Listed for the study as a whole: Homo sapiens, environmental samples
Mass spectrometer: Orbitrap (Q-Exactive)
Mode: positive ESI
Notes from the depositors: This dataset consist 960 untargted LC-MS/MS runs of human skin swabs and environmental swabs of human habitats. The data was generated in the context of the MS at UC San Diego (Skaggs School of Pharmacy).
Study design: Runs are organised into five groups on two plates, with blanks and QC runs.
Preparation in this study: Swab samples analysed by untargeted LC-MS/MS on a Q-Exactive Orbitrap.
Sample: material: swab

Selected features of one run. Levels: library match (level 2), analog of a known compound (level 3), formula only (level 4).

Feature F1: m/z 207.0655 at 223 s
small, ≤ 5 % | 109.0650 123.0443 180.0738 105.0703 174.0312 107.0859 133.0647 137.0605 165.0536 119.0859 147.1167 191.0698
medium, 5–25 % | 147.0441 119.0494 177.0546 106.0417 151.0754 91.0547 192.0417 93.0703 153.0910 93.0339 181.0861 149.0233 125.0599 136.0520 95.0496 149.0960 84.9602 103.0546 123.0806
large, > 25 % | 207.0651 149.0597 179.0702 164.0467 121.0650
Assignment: Ion formula C11H11O4+; adduct and structure open.
Assigned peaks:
207.0651 = C11H11O4+ (precursor)
192.0417 = C10H8O4+•
179.0702 = C10H11O3+ loss of CO
177.0546 = C10H9O3+ loss of CH2O
164.0467 = C9H8O3+•
151.0754 = C9H11O2+ loss of C2O2
149.0597 = C9H9O2+ loss of C2H2O2
149.0233 = C8H5O3+ loss of C3H6O
147.0441 = C9H7O2+ loss of C2H4O2
137.0605 = C8H9O2+ loss of C3H2O2
136.0520 = C8H8O2+•
133.0647 = C9H9O+ loss of C2H2O3
125.0599 = C7H9O2+ loss of C4H2O2
123.0806 = C8H11O+ loss of C3O3
123.0443 = C7H7O2+ loss of C4H4O2
121.0650 = C8H9O+ loss of C3H2O3
119.0859 = C9H11+ loss of C2O4
119.0494 = C8H7O+ loss of C3H4O3
109.0650 = C7H9O+ loss of C4H2O3
107.0859 = C8H11+ loss of C3O4
106.0417 = C7H6O+•
105.0703 = C8H9+ loss of C3H2O4
103.0546 = C8H7+ loss of C3H4O4
95.0496 = C6H7O+ loss of C5H4O3
93.0703 = C7H9+ loss of C4H2O4
93.0339 = C6H5O+ loss of C5H6O3
91.0547 = C7H7+ loss of C4H4O4

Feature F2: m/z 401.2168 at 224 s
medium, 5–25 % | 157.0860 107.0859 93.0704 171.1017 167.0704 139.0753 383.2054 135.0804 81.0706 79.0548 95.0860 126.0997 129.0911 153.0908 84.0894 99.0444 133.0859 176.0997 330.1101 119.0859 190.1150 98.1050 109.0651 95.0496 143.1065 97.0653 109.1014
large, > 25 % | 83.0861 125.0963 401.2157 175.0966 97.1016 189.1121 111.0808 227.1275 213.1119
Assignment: Ion formula probably C20H33O8+.
Assigned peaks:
401.2157 = C20H33O8+ (precursor)
383.2054 = C20H31O7+ loss of H2O
227.1275 = C12H19O4+ loss of C8H14O4
213.1119 = C11H17O4+ loss of C9H16O4
189.1121 = C9H17O4+
175.0966 = C8H15O4+
171.1017 = C9H15O3+
167.0704 = C9H11O3+
157.0860 = C8H13O3+
153.0908 = C9H13O2+
143.1065 = C8H15O2+
139.0753 = C8H11O2+
135.0804 = C9H11O+
129.0911 = C7H13O2+
125.0963 = C8H13O+
119.0859 = C9H11+
111.0808 = C7H11O+
109.1014 = C8H13+
109.0651 = C7H9O+
107.0859 = C8H11+
99.0444 = C5H7O2+
97.1016 = C7H13+
97.0653 = C6H9O+
95.0860 = C7H11+
95.0496 = C6H7O+
93.0704 = C7H9+
83.0861 = C6H11+
81.0706 = C6H9+
79.0548 = C6H7+

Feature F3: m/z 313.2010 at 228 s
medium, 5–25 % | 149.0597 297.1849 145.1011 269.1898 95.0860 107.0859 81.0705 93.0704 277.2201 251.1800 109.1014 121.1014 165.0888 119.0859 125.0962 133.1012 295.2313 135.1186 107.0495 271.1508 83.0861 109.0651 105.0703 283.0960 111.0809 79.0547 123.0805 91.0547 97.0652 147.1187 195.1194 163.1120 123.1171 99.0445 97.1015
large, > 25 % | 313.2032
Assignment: Ion formula C17H29O5+; adduct and structure open. Another ion of the same compound would help confirm this.
Assigned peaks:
313.2032 = C17H29O5+ (precursor)
163.1120 = C11H15O+ loss of C6H14O4
149.0597 = C9H9O2+ loss of C8H20O3
145.1011 = C11H13+ loss of C6H16O5
125.0962 = C8H13O+ loss of C9H16O4
123.1171 = C9H15+ loss of C8H14O5
123.0805 = C8H11O+ loss of C9H18O4
121.1014 = C9H13+ loss of C8H16O5
119.0859 = C9H11+ loss of C8H18O5
111.0809 = C7H11O+
109.1014 = C8H13+
109.0651 = C7H9O+
107.0859 = C8H11+
107.0495 = C7H7O+
105.0703 = C8H9+
99.0445 = C5H7O2+
97.1015 = C7H13+
97.0652 = C6H9O+
95.0860 = C7H11+
93.0704 = C7H9+
91.0547 = C7H7+
83.0861 = C6H11+
81.0705 = C6H9+
79.0547 = C6H7+

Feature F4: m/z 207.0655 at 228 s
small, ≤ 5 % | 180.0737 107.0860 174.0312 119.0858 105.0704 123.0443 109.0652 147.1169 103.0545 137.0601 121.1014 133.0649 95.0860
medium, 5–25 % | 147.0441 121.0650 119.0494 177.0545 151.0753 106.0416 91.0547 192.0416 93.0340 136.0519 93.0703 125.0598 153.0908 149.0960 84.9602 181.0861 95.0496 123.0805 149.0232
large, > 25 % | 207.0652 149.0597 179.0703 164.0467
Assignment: Ion formula C11H11O4+; adduct and structure open.
Assigned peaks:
207.0652 = C11H11O4+ (precursor)
192.0416 = C10H8O4+•
179.0703 = C10H11O3+ loss of CO
177.0545 = C10H9O3+ loss of CH2O
174.0312 = C10H6O3+•
164.0467 = C9H8O3+•
151.0753 = C9H11O2+ loss of C2O2
149.0597 = C9H9O2+ loss of C2H2O2
149.0232 = C8H5O3+ loss of C3H6O
147.0441 = C9H7O2+ loss of C2H4O2
137.0601 = C8H9O2+ loss of C3H2O2
136.0519 = C8H8O2+•
133.0649 = C9H9O+ loss of C2H2O3
125.0598 = C7H9O2+ loss of C4H2O2
123.0805 = C8H11O+ loss of C3O3
123.0443 = C7H7O2+ loss of C4H4O2
121.0650 = C8H9O+ loss of C3H2O3
119.0858 = C9H11+ loss of C2O4
119.0494 = C8H7O+ loss of C3H4O3
109.0652 = C7H9O+ loss of C4H2O3
107.0860 = C8H11+ loss of C3O4
106.0416 = C7H6O+•
105.0704 = C8H9+ loss of C3H2O4
103.0545 = C8H7+ loss of C3H4O4
95.0496 = C6H7O+ loss of C5H4O3
93.0703 = C7H9+ loss of C4H2O4
93.0340 = C6H5O+ loss of C5H6O3
91.0547 = C7H7+ loss of C4H4O4

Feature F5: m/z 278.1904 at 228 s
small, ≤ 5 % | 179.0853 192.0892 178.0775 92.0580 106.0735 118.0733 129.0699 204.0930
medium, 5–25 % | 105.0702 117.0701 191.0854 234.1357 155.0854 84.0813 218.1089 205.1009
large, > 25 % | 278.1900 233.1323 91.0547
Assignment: [M+H]+ of Amitriptyline (C20H23N); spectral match. c1cccc2c1CCc1ccccc1C2=CCCN(C)C.
Assigned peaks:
278.1900 = C20H24N+ (precursor)
233.1323 = C18H17+ loss of C2H7N
218.1089 = C17H14+•
205.1009 = C16H13+ (*C=C1c2ccccc2CCc2ccccc21)
191.0854 = C15H11+ loss of C5H13N
179.0853 = C14H11+ loss of C6H13N
155.0854 = C12H11+ loss of C8H13N
129.0699 = C10H9+ loss of C10H15N
117.0701 = C9H9+ loss of C11H15N
105.0702 = C8H9+ loss of C12H15N
91.0547 = C7H7+ benzyl/tropylium
84.0813 = C5H10N+ loss of C15H14

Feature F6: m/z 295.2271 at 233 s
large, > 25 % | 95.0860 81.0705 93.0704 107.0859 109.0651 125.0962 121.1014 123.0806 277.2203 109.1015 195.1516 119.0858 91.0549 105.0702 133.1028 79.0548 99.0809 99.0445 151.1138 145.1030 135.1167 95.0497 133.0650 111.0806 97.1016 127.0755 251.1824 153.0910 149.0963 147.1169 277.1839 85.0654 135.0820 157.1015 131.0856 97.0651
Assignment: Ion formula C18H31O3+; adduct and structure open.
Assigned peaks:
157.1015 = C12H13+ loss of C6H18O3
153.0910 = C9H13O2+ loss of C9H18O
149.0963 = C10H13O+ loss of C8H18O2
147.1169 = C11H15+ loss of C7H16O3
135.1167 = C10H15+ loss of C8H16O3
133.0650 = C9H9O+ loss of C9H22O2
131.0856 = C10H11+ loss of C8H20O3
127.0755 = C7H11O2+ loss of C11H20O
125.0962 = C8H13O+ loss of C10H18O2
123.0806 = C8H11O+ loss of C10H20O2
121.1014 = C9H13+ loss of C9H18O3
119.0858 = C9H11+ loss of C9H20O3
111.0806 = C7H11O+ loss of C11H20O2
109.1015 = C8H13+ loss of C10H18O3
109.0651 = C7H9O+ loss of C11H22O2
107.0859 = C8H11+ loss of C10H20O3
105.0702 = C8H9+ loss of C10H22O3
99.0809 = C6H11O+ loss of C12H20O2
99.0445 = C5H7O2+ loss of C13H24O
97.1016 = C7H13+ loss of C11H18O3
97.0651 = C6H9O+ loss of C12H22O2
95.0860 = C7H11+
95.0497 = C6H7O+
93.0704 = C7H9+
91.0549 = C7H7+
85.0654 = C5H9O+
81.0705 = C6H9+
79.0548 = C6H7+

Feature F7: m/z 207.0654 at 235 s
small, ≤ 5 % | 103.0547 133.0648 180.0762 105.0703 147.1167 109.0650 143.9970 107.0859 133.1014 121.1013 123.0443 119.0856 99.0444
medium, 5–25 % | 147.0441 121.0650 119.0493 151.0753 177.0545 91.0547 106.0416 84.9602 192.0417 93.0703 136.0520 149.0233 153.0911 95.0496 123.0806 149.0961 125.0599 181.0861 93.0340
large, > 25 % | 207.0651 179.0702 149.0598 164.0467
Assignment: Ion formula C11H11O4+; adduct and structure open.
Assigned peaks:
207.0651 = C11H11O4+ (precursor)
192.0417 = C10H8O4+•
179.0702 = C10H11O3+ loss of CO
177.0545 = C10H9O3+ loss of CH2O
164.0467 = C9H8O3+•
151.0753 = C9H11O2+ loss of C2O2
149.0598 = C9H9O2+ loss of C2H2O2
149.0233 = C8H5O3+ loss of C3H6O
147.0441 = C9H7O2+ loss of C2H4O2
136.0520 = C8H8O2+•
133.0648 = C9H9O+ loss of C2H2O3
125.0599 = C7H9O2+ loss of C4H2O2
123.0806 = C8H11O+ loss of C3O3
123.0443 = C7H7O2+ loss of C4H4O2
121.0650 = C8H9O+ loss of C3H2O3
119.0856 = C9H11+ loss of C2O4
119.0493 = C8H7O+ loss of C3H4O3
109.0650 = C7H9O+ loss of C4H2O3
107.0859 = C8H11+ loss of C3O4
106.0416 = C7H6O+•
105.0703 = C8H9+ loss of C3H2O4
103.0547 = C8H7+ loss of C3H4O4
99.0444 = C5H7O2+ loss of C6H4O2
95.0496 = C6H7O+ loss of C5H4O3
93.0703 = C7H9+ loss of C4H2O4
93.0340 = C6H5O+ loss of C5H6O3
91.0547 = C7H7+ loss of C4H4O4

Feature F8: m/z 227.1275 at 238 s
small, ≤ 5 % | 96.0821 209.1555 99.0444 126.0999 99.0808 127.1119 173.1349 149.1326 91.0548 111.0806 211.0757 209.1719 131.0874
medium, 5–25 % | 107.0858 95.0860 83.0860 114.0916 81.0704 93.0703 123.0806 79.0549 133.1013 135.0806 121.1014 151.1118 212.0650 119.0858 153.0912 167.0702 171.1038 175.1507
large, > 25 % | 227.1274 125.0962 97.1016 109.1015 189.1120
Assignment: Ion formula C12H19O4+; adduct and structure open. Possibly formed in the source.
Assigned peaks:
227.1274 = C12H19O4+ (precursor)
189.1120 = C9H17O4+ loss of C3H2
167.0702 = C9H11O3+ loss of C3H8O
153.0912 = C9H13O2+ loss of C3H6O2
151.1118 = C10H15O+ loss of C2H4O3
149.1326 = C11H17+ loss of CH2O4
135.0806 = C9H11O+ loss of C3H8O3
127.1119 = C8H15O+ loss of C4H4O3
125.0962 = C8H13O+ loss of C4H6O3
123.0806 = C8H11O+ loss of C4H8O3
121.1014 = C9H13+ loss of C3H6O4
119.0858 = C9H11+ loss of C3H8O4
111.0806 = C7H11O+ loss of C5H8O3
109.1015 = C8H13+ loss of C4H6O4
107.0858 = C8H11+ loss of C4H8O4
99.0808 = C6H11O+ loss of C6H8O3
99.0444 = C5H7O2+ loss of C7H12O2
97.1016 = C7H13+ loss of C5H6O4
95.0860 = C7H11+ loss of C5H8O4
93.0703 = C7H9+ loss of C5H10O4
91.0548 = C7H7+ loss of C5H12O4
83.0860 = C6H11+ loss of C6H8O4
81.0704 = C6H9+ loss of C6H10O4
79.0549 = C6H7+ loss of C6H12O4

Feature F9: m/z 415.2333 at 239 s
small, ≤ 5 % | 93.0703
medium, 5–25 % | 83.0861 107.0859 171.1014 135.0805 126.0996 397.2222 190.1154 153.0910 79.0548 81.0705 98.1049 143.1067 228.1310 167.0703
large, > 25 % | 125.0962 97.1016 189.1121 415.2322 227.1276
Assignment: Ion formula C21H35O8+; adduct and structure open.
Assigned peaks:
415.2322 = C21H35O8+ (precursor)
397.2222 = C21H33O7+ loss of H2O
227.1276 = C12H19O4+ loss of C9H16O4
189.1121 = C9H17O4+
171.1014 = C9H15O3+
167.0703 = C9H11O3+
153.0910 = C9H13O2+
143.1067 = C8H15O2+
135.0805 = C9H11O+
125.0962 = C8H13O+
107.0859 = C8H11+
97.1016 = C7H13+
93.0703 = C7H9+
83.0861 = C6H11+
81.0705 = C6H9+
79.0548 = C6H7+

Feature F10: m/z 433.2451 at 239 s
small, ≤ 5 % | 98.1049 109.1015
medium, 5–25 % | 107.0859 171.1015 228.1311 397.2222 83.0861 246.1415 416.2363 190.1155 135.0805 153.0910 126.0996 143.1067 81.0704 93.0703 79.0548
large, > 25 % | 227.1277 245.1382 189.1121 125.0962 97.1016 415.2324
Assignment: Ion formula probably C21H37O9+.
Assigned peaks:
415.2324 = C21H35O8+ loss of H2O
397.2222 = C21H33O7+ loss of 2 H2O
245.1382 = C12H21O5+ loss of C9H16O4
227.1277 = C12H19O4+
189.1121 = C9H17O4+
171.1015 = C9H15O3+
153.0910 = C9H13O2+
143.1067 = C8H15O2+
135.0805 = C9H11O+
125.0962 = C8H13O+
109.1015 = C8H13+
107.0859 = C8H11+
97.1016 = C7H13+
93.0703 = C7H9+
83.0861 = C6H11+
81.0704 = C6H9+
79.0548 = C6H7+

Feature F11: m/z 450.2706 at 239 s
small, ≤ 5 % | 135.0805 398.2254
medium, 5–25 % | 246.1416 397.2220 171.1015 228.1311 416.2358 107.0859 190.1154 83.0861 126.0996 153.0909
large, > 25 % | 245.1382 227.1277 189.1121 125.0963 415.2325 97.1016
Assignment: Ion formula probably C21H40NO9+.
Assigned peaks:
415.2325 = C21H35O8+ loss of H2O + NH3
397.2220 = C21H33O7+ loss of 2 H2O + NH3
245.1382 = C12H21O5+
227.1277 = C12H19O4+
189.1121 = C9H17O4+
171.1015 = C9H15O3+
153.0909 = C9H13O2+
135.0805 = C9H11O+
125.0963 = C8H13O+
107.0859 = C8H11+
97.1016 = C7H13+
83.0861 = C6H11+

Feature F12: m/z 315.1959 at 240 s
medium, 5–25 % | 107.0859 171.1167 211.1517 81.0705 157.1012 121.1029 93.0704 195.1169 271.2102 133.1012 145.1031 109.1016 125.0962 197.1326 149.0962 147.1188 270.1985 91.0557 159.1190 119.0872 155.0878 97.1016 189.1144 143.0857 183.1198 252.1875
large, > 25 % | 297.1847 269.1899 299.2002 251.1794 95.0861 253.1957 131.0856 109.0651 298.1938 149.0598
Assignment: Ion formula C20H27O3+; adduct and structure open.
Assigned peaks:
298.1938 = C20H26O2+•
297.1847 = C20H25O2+ loss of H2O
270.1985 = C19H26O+•
269.1899 = C19H25O+ loss of CH2O2
253.1957 = C19H25+ loss of CH2O3
251.1794 = C19H23+ loss of CH2O2 + H2O
197.1326 = C15H17+ loss of C5H10O3
195.1169 = C15H15+ loss of C5H12O3
171.1167 = C13H15+ loss of C7H12O3
157.1012 = C12H13+ loss of C8H14O3
149.0962 = C10H13O+ loss of C10H14O2
149.0598 = C9H9O2+ loss of C11H18O
143.0857 = C11H11+ loss of C9H16O3
131.0856 = C10H11+ loss of C10H16O3
125.0962 = C8H13O+ loss of C12H14O2
109.1016 = C8H13+
109.0651 = C7H9O+
107.0859 = C8H11+
97.1016 = C7H13+
95.0861 = C7H11+
93.0704 = C7H9+
81.0705 = C6H9+

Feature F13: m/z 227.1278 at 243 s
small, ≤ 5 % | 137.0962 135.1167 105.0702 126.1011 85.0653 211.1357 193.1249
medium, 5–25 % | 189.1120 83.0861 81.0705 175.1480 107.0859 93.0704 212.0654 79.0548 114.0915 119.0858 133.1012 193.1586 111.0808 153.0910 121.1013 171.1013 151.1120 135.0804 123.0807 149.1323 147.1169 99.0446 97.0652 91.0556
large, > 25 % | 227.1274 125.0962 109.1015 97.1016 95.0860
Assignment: Ion formula C12H19O4+; adduct and structure open. Possibly formed in the source.
Assigned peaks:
227.1274 = C12H19O4+ (precursor)
189.1120 = C9H17O4+ loss of C3H2
171.1013 = C9H15O3+ loss of C3H4O
153.0910 = C9H13O2+ loss of C3H6O2
151.1120 = C10H15O+ loss of C2H4O3
149.1323 = C11H17+ loss of CH2O4
147.1169 = C11H15+ loss of CH4O4
137.0962 = C9H13O+ loss of C3H6O3
135.1167 = C10H15+ loss of C2H4O4
135.0804 = C9H11O+ loss of C3H8O3
125.0962 = C8H13O+ loss of C4H6O3
123.0807 = C8H11O+ loss of C4H8O3
121.1013 = C9H13+ loss of C3H6O4
119.0858 = C9H11+ loss of C3H8O4
111.0808 = C7H11O+ loss of C5H8O3
109.1015 = C8H13+ loss of C4H6O4
107.0859 = C8H11+ loss of C4H8O4
105.0702 = C8H9+ loss of C4H10O4
99.0446 = C5H7O2+ loss of C7H12O2
97.1016 = C7H13+ loss of C5H6O4
97.0652 = C6H9O+ loss of C6H10O3
95.0860 = C7H11+ loss of C5H8O4
93.0704 = C7H9+ loss of C5H10O4
85.0653 = C5H9O+ loss of C7H10O3
83.0861 = C6H11+ loss of C6H8O4
81.0705 = C6H9+ loss of C6H10O4
79.0548 = C6H7+ loss of C6H12O4

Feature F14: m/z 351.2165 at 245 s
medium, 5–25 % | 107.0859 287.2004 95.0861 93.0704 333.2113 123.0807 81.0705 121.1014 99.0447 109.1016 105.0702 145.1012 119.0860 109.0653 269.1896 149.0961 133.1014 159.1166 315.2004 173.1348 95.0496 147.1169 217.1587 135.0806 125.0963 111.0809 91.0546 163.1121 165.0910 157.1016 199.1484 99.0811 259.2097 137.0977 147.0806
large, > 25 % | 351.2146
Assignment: No annotation.

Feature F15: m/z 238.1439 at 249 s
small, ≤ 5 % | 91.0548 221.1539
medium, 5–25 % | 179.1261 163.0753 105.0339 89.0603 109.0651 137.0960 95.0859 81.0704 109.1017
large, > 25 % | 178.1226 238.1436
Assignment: Ion formula C13H20NO3+; adduct and structure open.
Assigned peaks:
238.1436 = C13H20NO3+ (precursor)
178.1226 = C11H16NO+ loss of C2H4O2
163.0753 = C10H11O2+ loss of C3H9NO
137.0960 = C9H13O+ loss of C4H7NO2
109.1017 = C8H13+ loss of C5H7NO3
109.0651 = C7H9O+ loss of C6H11NO2
105.0339 = C7H5O+ loss of C6H15NO2
95.0859 = C7H11+ loss of C6H9NO3
91.0548 = C7H7+ loss of C6H13NO3
81.0704 = C6H9+ loss of C7H11NO3

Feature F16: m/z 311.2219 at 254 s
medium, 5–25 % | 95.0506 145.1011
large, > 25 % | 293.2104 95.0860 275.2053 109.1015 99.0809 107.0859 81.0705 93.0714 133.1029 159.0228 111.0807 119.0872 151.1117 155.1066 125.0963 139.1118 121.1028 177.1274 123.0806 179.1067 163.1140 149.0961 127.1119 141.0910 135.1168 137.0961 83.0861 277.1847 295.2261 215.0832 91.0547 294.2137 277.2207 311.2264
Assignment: Ion formula C18H31O4+; adduct and structure open.
Assigned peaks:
293.2104 = C18H29O3+ loss of H2O
179.1067 = C11H15O2+ loss of C7H16O2
177.1274 = C12H17O+ loss of C6H14O3
155.1066 = C9H15O2+ loss of C9H16O2
151.1117 = C10H15O+ loss of C8H16O3
149.0961 = C10H13O+ loss of C8H18O3
145.1011 = C11H13+ loss of C7H18O4
141.0910 = C8H13O2+ loss of C10H18O2
139.1118 = C9H15O+ loss of C9H16O3
137.0961 = C9H13O+ loss of C9H18O3
135.1168 = C10H15+ loss of C8H16O4
127.1119 = C8H15O+ loss of C10H16O3
125.0963 = C8H13O+ loss of C10H18O3
123.0806 = C8H11O+ loss of C10H20O3
111.0807 = C7H11O+
109.1015 = C8H13+
107.0859 = C8H11+
99.0809 = C6H11O+
95.0860 = C7H11+
91.0547 = C7H7+
83.0861 = C6H11+
81.0705 = C6H9+

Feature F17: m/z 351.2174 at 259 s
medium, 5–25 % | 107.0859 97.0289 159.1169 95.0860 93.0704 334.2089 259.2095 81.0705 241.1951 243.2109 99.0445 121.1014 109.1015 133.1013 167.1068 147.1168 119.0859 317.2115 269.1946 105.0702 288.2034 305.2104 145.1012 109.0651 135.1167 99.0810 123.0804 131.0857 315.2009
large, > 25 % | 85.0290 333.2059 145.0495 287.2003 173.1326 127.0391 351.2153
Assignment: Ion formula C20H31O5+; adduct and structure open.
Assigned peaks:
351.2153 = C20H31O5+ (precursor)
333.2059 = C20H29O4+ loss of H2O
305.2104 = C19H29O3+ loss of CH2O2
287.2003 = C19H27O2+ loss of CH2O2 + H2O
243.2109 = C18H27+ loss of C2H4O5
241.1951 = C18H25+ loss of C2H6O5
173.1326 = C13H17+ loss of C7H14O5
167.1068 = C10H15O2+ loss of C10H16O3
159.1169 = C12H15+ loss of C8H16O5
147.1168 = C11H15+
145.1012 = C11H13+
145.0495 = C6H9O4+
135.1167 = C10H15+
131.0857 = C10H11+
127.0391 = C6H7O3+
123.0804 = C8H11O+
121.1014 = C9H13+
119.0859 = C9H11+
109.1015 = C8H13+
109.0651 = C7H9O+
107.0859 = C8H11+
105.0702 = C8H9+
99.0810 = C6H11O+
99.0445 = C5H7O2+
97.0289 = C5H5O2+
95.0860 = C7H11+
93.0704 = C7H9+
85.0290 = C4H5O2+
81.0705 = C6H9+

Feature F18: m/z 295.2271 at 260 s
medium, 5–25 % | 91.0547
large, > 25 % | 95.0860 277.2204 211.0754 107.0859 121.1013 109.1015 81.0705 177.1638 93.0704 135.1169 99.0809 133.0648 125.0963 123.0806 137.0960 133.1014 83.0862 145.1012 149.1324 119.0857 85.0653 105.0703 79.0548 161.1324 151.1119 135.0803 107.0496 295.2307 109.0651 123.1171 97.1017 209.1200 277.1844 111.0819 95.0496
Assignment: C18H31O3+; most likely C18H30O3 as [M+H]+. No structure assigned.
Assigned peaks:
177.1638 = C13H21+ loss of C5H10O3
161.1324 = C12H17+ loss of C6H14O3
151.1119 = C10H15O+ loss of C8H16O2
149.1324 = C11H17+ loss of C7H14O3
145.1012 = C11H13+ loss of C7H18O3
137.0960 = C9H13O+ loss of C9H18O2
135.1169 = C10H15+ loss of C8H16O3
135.0803 = C9H11O+ loss of C9H20O2
133.0648 = C9H9O+ loss of C9H22O2
125.0963 = C8H13O+ loss of C10H18O2
123.1171 = C9H15+ loss of C9H16O3
123.0806 = C8H11O+ loss of C10H20O2
121.1013 = C9H13+ loss of C9H18O3
119.0857 = C9H11+ loss of C9H20O3
109.1015 = C8H13+ loss of C10H18O3
109.0651 = C7H9O+ loss of C11H22O2
107.0859 = C8H11+ loss of C10H20O3
107.0496 = C7H7O+ loss of C11H24O2
105.0703 = C8H9+ loss of C10H22O3
99.0809 = C6H11O+ loss of C12H20O2
97.1017 = C7H13+ loss of C11H18O3
95.0860 = C7H11+
95.0496 = C6H7O+
93.0704 = C7H9+
91.0547 = C7H7+
85.0653 = C5H9O+
83.0862 = C6H11+
81.0705 = C6H9+
79.0548 = C6H7+
